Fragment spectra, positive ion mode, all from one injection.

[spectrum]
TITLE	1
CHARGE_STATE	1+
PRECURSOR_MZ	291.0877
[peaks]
(123.046 74) (C7H7O2+)
(124.048 20)
(139.041 100) (C7H7O3+)
(139.059 27)
(140.045 17)
(147.045 24) (C9H7O2+)
(159.126 15)
(165.057 55) (C9H9O3+)
(179.072 17) (C10H11O3+)
(291.088 86) (C15H15O6+ (precursor))
Assignment: The ion is C15H15O6+. Confidence 0.99. Eluted at 119 s.
Chance of each structure for C15H14O6 [M+H]+: epicatechin, Oc1cc(O)c2c(c1)OC(c1ccc(O)c(O)c1)C(O)C2 0.24; Robinetinidol, Oc1ccc2c(c1)OC(c1cc(O)c(O)c(O)c1)C(O)C2 0.04; 2-(2,3-dihydroxyphenyl)-3,4-dihydro-2H-chromene-3,5,7-triol, Oc1cc(O)c2c(c1)OC(c1cccc(O)c1O)C(O)C2 0.03; none of these 0.69

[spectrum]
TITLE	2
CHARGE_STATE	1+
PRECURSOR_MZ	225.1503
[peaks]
(85.030 31) (C4H5O2+)
(123.119 100) (C9H15+)
(125.097 29) (C8H13O+)
(140.048 22)
(149.132 25) (C11H17+ (loss of C2H4O3))
(155.073 28) (C8H11O3+ (loss of C5H10))
(179.107 23) (C11H15O2+ (loss of C2H6O))
(207.070 32)
(207.139 100) (C13H19O2+ (loss of H2O))
(225.152 57) (C13H21O3+ (precursor))
Assignment: The ion is C13H21O3+. Confidence 0.95. Eluted at 138 s.

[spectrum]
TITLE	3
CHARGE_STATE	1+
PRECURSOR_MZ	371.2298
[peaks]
(89.062 50) (C4H9O2+)
(133.088 66) (C6H13O3+)
(177.113 41) (C8H17O4+)
(221.138 21) (C10H21O5+)
(265.163 10)
(327.201 12) (C14H31O8+ (loss of C2H4O))
(328.200 12)
(369.188 9)
(369.231 8)
(371.230 100) (C16H35O9+ (precursor))
Assignment: The ion is C16H35O9+. Confidence 0.93. Eluted at 145 s.

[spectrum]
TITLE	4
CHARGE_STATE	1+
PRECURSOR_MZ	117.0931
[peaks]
(75.045 4) (C3H7O2+ (loss of C3H6))
(81.071 3) (C6H9+ (loss of 2 H2O))
(83.051 2) (C5H7O+ (loss of CH6O))
(83.064 1)
(87.044 10) (C4H7O2+ (loss of C2H6))
(88.050 1)
(89.062 16) (C4H9O2+ (loss of C2H4))
(90.067 2)
(97.064 1)
(117.093 100) (C6H13O2+ (precursor))
Assignment: Likely formula C6H12O2 ([M+H]+, ion C6H13O2+). Class: Fatty Acyls. Confidence 0.96. Eluted at 204 s.
Chance of each structure for C6H12O2 [M+H]+: hexanoate, CCCCCC(=O)O 0.37; 4-Methylvaleric acid, CC(C)CCC(=O)O 0.07; 2-Methylvaleric Acid, CCCC(C)C(=O)O 0.04; 2,2-dimethylbutyric acid, CCC(C)(C)C(=O)O 0.03; 2-ethylbutyric acid, CCC(CC)C(=O)O 0.03; none of these 0.46

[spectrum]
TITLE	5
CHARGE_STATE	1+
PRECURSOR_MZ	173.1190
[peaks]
(93.072 4) (C7H9+ (loss of C2H8O3))
(95.088 18) (C7H11+ (loss of C2H6O3))
(109.102 9) (C8H13+ (loss of CH2O2 + H2O))
(113.059 4)
(113.096 4) (C7H13O+ (loss of C2H4O2))
(119.087 5)
(137.097 18) (C9H13O+ (loss of 2 H2O))
(155.109 100) (C9H15O2+ (loss of H2O))
(156.111 17)
(173.119 7) (C9H17O3+ (precursor))
Assignment: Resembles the [M+H]+ spectrum of delta-Decalactone (CCCCCC1CCCC(=O)O1, m/z 171.1380); the precursor differs by +O -CH2. Ion C9H17O3+, neutral C9H16O3. The scaffold is a hypothesis. Eluted at 221 s.

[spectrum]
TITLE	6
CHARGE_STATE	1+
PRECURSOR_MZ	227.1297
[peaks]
(105.036 13) (C7H5O+)
(109.103 13) (C8H13+)
(147.117 12) (C11H15+ (loss of CH4O4))
(149.061 100) (C9H9O2+ (loss of C3H10O2))
(151.112 11) (C10H15O+ (loss of C2H4O3))
(163.115 17)
(209.118 16) (C12H17O3+ (loss of H2O))
(209.155 20)
(211.097 24) (C11H15O4+ (loss of CH4))
(227.130 30) (C12H19O4+ (precursor))
Assignment: The ion is C12H19O4+. Confidence 0.92. Eluted at 222 s.

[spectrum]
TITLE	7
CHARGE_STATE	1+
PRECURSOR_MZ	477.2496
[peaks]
(105.035 13) (C7H5O+)
(153.091 3)
(163.078 100) (C10H11O2+)
(164.080 11)
(239.130 46) (C13H19O4+)
(240.134 5)
(457.238 4)
Assignment: The ion is C26H37O8+. Class: Benzene and substituted derivatives. Confidence 0.99. Eluted at 242 s.
Chance of each structure for C13H18O4 [2M+H]+: 1-(2-hydroxypropoxy)propan-2-yl benzoate, CC(O)COCC(C)OC(=O)c1ccccc1 0.30; 3-(3-hydroxypropoxy)propyl benzoate, O=C(OCCCOCCCO)c1ccccc1 0.12; 1-(1-hydroxypropan-2-yloxy)propan-2-yl benzoate, CC(CO)OCC(C)OC(=O)c1ccccc1 0.08; 2-(2-hydroxypropoxy)propyl benzoate, CC(O)COC(C)COC(=O)c1ccccc1 0.07; none of these 0.43

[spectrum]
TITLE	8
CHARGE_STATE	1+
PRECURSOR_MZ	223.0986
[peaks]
(149.025 100) (C8H5O3+ (loss of C4H10O))
(150.029 5)
(177.057 100) (C10H9O3+ (loss of C2H6O))
(178.060 14)
(223.098 6) (C12H15O4+ (precursor))
Assignment: Level 2: Diethyl phthalate | C12H14O4 | [M+H]+ | CCOC(=O)c1ccccc1C(=O)OCC. Eluted at 281 s.

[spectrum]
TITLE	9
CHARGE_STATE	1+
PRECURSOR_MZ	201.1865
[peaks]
(75.046 5) (C3H7O2+)
(89.061 13)
(95.086 4) (C7H11+)
(97.103 6) (C7H13+)
(103.077 13) (C5H11O2+ (loss of C7H14))
(109.106 5)
(117.092 8) (C6H13O2+ (loss of C6H12))
(131.107 10) (C7H15O2+ (loss of C5H10))
(163.149 5)
(201.187 100) (C12H25O2+ (precursor))
Assignment: The ion is C12H25O2+. Confidence 0.99. Eluted at 377 s.
Chance of each structure for C12H24O2 [M+H]+: Dodecanoic acid, CCCCCCCCCCCC(=O)O 0.24; Methyl undecanoate, CCCCCCCCCCC(=O)OC 0.14; none of these 0.62

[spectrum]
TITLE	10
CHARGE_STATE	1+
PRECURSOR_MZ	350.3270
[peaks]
(89.061 10)
(133.089 20)
(151.098 83) (C6H15O4+)
(152.103 7)
(183.212 11) (C13H27+)
(219.217 8)
(322.017 8)
(333.177 7)
(333.302 100) (C19H41O4+ (loss of NH3))
(334.301 23) (C18H40NO4+ (loss of CH4))
Assignment: The ion is C19H44NO4+. Class: Organooxygen compounds. Confidence 1.00. Eluted at 426 s.

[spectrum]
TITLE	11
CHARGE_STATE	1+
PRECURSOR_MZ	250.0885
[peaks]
(105.038 36)
(177.072 30) (C14H9+ (loss of C2H3NO2))
(178.077 31)
(179.858 21)
(182.097 26)
(203.074 30)
(204.082 48) (C15H10N+ (loss of CH2O2))
(205.085 38)
(232.079 100) (C16H10NO+ (loss of H2O))
(250.089 94) (C16H12NO2+ (precursor))
Assignment: The ion is C16H12NO2+. May be an in-source fragment. Confidence 0.99. Eluted at 440 s.

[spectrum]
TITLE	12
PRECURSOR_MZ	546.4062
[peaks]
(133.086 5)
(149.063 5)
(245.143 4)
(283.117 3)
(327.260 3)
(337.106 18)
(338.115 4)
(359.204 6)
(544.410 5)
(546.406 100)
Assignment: Unknown. Eluted at 443 s.

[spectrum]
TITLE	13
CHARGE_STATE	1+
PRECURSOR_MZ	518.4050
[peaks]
(171.103 27) (C9H15O3+)
(227.130 53) (C12H19O4+)
(228.132 26)
(245.141 59) (C12H21O5+)
(313.273 56) (C19H37O3+)
(314.277 17)
(481.350 19)
(483.370 100) (C28H51O6+ (loss of H2O + NH3))
(484.369 28) (C27H50NO6+ (loss of CH6O))
(516.394 29)
Assignment: The ion is C28H56NO7+. Class: Glycerolipids. Confidence 1.00. Eluted at 472 s.

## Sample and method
Sample origin: Homo sapiens
Acquired on: maXis
Preparation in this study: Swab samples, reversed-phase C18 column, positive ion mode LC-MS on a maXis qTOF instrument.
Study design: Skin and body-site metabolomes of human volunteers (surfers) sampled at several body sites. Each volunteer was swabbed at up to nine body sites, allowing comparison of metabolite profiles between body sites.
Method: C18 column, positive mode, maXis
Material: skin swab, foot
Study: Surferbiome Morocco
